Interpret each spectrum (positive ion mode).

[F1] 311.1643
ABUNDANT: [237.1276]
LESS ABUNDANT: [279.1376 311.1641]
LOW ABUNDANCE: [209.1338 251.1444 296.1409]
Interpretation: Ion formula C20H23O3+; adduct and structure open. Estimated probability 1.00. RT = 579 s.
Fragment ions: 311.1641 C20H23O3+ (precursor) | 251.1444 C18H19O+ (C2H4O2 lost) | 237.1276 C17H17O+ (C3H6O2 lost)

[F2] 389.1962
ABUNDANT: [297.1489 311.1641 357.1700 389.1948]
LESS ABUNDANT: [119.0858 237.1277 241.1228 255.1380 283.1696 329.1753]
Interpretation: Not annotated. RT = 579 s

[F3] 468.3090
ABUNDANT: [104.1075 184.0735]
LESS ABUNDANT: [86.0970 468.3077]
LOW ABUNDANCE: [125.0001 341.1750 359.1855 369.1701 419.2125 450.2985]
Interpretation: [M+H]+ of LPC 14:0, C22H46NO7P (rule-based lipid annotation). Branching and the place of the chain on the backbone are not determined. RT = 582 s.
Fragment ions: 468.3077 C22H47NO7P+ (precursor) | 450.2985 C22H45NO6P+ (H2O lost) | 341.1750 C14H30O7P+ (C8H17N lost) | 184.0735 C5H15NO4P+ | 125.0001 C2H6O4P+ | 104.1075 C5H14NO+ | 86.0970 C5H12N+

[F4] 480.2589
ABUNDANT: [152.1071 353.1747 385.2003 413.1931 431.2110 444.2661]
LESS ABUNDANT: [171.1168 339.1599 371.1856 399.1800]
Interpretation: Ion formula C25H38NO8+; adduct and structure open. Estimated probability 0.97. RT = 583 s.
Fragment ions: 371.1856 C22H27O5+ (C3H11NO3 lost) | 353.1747 C22H25O4+ (C3H13NO4 lost) | 171.1168 C13H15+ | 152.1071 C9H14NO+

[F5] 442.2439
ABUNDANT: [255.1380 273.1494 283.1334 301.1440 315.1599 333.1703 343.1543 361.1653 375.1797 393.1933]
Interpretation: Likely formula C22H32O8 ([M+NH4]+, ion C22H36NO8+). Estimated probability 0.98. RT = 583 s.
Fragment ions: 393.1933 C21H29O7+ (CH7NO lost) | 361.1653 C20H25O6+ (C2H11NO2 lost) | 343.1543 C20H23O5+ (C2H13NO3 lost) | 333.1703 C19H25O5+ (C3H11NO3 lost) | 315.1599 C19H23O4+ (C3H13NO4 lost)

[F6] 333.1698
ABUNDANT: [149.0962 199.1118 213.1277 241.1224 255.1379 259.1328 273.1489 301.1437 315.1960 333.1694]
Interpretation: Ion formula C19H25O5+; adduct and structure open. Estimated probability 1.00. RT = 583 s.
Fragment ions: 333.1694 C19H25O5+ (precursor) | 301.1437 C18H21O4+ (CH4O lost) | 273.1489 C17H21O3+ (C2H4O2 lost) | 259.1328 C16H19O3+ (C3H6O2 lost) | 255.1379 C17H19O2+ (C2H6O3 lost) | 241.1224 C16H17O2+ (C3H8O3 lost) | 213.1277 C15H17O+ (C4H8O4 lost) | 199.1118 C14H15O+ (C5H10O4 lost) | 149.0962 C10H13O+ (C9H12O4 lost)

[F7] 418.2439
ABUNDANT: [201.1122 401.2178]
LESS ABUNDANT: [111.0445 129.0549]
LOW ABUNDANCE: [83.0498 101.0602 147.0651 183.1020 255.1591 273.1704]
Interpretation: Ion formula C20H36NO8+; adduct and structure open. Estimated probability 1.00. RT = 584 s.
Fragment ions: 401.2178 C20H33O8+ (NH3 lost) | 273.1704 C14H25O5+ (C6H11NO3 lost) | 255.1591 C14H23O4+ (C6H13NO4 lost) | 201.1122 C10H17O4+ | 183.1020 C10H15O3+ | 147.0651 C6H11O4+ | 129.0549 C6H9O3+ | 111.0445 C6H7O2+ | 101.0602 C5H9O2+ | 83.0498 C5H7O+

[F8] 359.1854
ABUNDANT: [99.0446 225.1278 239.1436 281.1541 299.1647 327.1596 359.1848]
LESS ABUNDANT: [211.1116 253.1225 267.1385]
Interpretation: Ion formula C21H27O5+; adduct and structure open. Estimated probability 1.00. RT = 585 s.
Fragment ions: 359.1848 C21H27O5+ (precursor) | 327.1596 C20H23O4+ (CH4O lost) | 299.1647 C19H23O3+ (C2H4O2 lost) | 281.1541 C19H21O2+ (C2H6O3 lost) | 267.1385 C18H19O2+ (C3H8O3 lost) | 253.1225 C17H17O2+ (C4H10O3 lost) | 239.1436 C17H19O+ (C4H8O4 lost) | 225.1278 C16H17O+ (C5H10O4 lost) | 211.1116 C15H15O+ (C6H12O4 lost) | 99.0446 C5H7O2+

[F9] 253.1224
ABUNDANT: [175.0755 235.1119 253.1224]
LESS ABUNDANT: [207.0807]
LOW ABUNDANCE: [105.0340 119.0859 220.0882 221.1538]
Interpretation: Ion formula C17H17O2+; adduct and structure open. Estimated probability 1.00. RT = 586 s.
Fragment ions: 253.1224 C17H17O2+ (precursor) | 235.1119 C17H15O+ (H2O lost) | 207.0807 C15H11O+ (C2H6O lost) | 175.0755 C11H11O2+ (C6H6 lost) | 105.0340 C7H5O+ (C10H12O lost)

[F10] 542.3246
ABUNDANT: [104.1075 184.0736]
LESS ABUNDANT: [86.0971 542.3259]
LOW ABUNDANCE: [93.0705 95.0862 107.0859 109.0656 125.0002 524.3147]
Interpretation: Level 3: LPC 20:5 | C28H48NO7P | [M+H]+. The chain is known only by its carbons and double bonds. RT = 587 s.
Fragment ions: 542.3259 C28H49NO7P+ (precursor) | 524.3147 C28H47NO6P+ (H2O lost) | 184.0736 C5H15NO4P+ | 125.0002 C2H6O4P+ | 109.0656 C7H9O+ | 107.0859 C8H11+ | 104.1075 C5H14NO+ | 95.0862 C7H11+ | 93.0705 C7H9+ | 86.0971 C5H12N+

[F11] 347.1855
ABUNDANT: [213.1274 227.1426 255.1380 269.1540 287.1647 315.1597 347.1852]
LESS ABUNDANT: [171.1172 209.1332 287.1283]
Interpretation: Ion formula C20H27O5+; adduct and structure open. Estimated probability 1.00. RT = 588 s.
Fragment ions: 347.1852 C20H27O5+ (precursor) | 315.1597 C19H23O4+ (CH4O lost) | 287.1647 C18H23O3+ (C2H4O2 lost) | 287.1283 C17H19O4+ (C3H8O lost) | 269.1540 C18H21O2+ (C2H6O3 lost) | 255.1380 C17H19O2+ (C3H8O3 lost) | 213.1274 C15H17O+ (C5H10O4 lost) | 209.1332 C16H17+ (C4H10O5 lost) | 171.1172 C13H15+ (C7H12O5 lost)

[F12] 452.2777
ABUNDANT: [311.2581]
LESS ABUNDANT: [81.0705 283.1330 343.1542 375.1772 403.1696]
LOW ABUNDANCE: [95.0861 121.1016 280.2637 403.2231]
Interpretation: lysophosphatidylethanolamine; LPE 16:1; C21H42NO7P; [M+H]+. Double-bond position and branching are not determined. RT = 590 s.
Fragment ions: 311.2581 C19H35O3+ (C2H8NO4P lost) | 280.2637 C18H34NO+ (C3H9O6P lost) | 121.1016 C9H13+ | 95.0861 C7H11+ | 81.0705 C6H9+

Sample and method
Source given for the study: environmental samples
MS platform: Q Exactive
Study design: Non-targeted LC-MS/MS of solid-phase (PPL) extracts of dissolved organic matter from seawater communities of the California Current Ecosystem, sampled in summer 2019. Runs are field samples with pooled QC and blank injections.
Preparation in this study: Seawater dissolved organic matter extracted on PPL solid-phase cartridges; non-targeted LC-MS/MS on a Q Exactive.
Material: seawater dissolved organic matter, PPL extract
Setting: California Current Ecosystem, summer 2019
Extract: PPL solid-phase extraction
Dataset: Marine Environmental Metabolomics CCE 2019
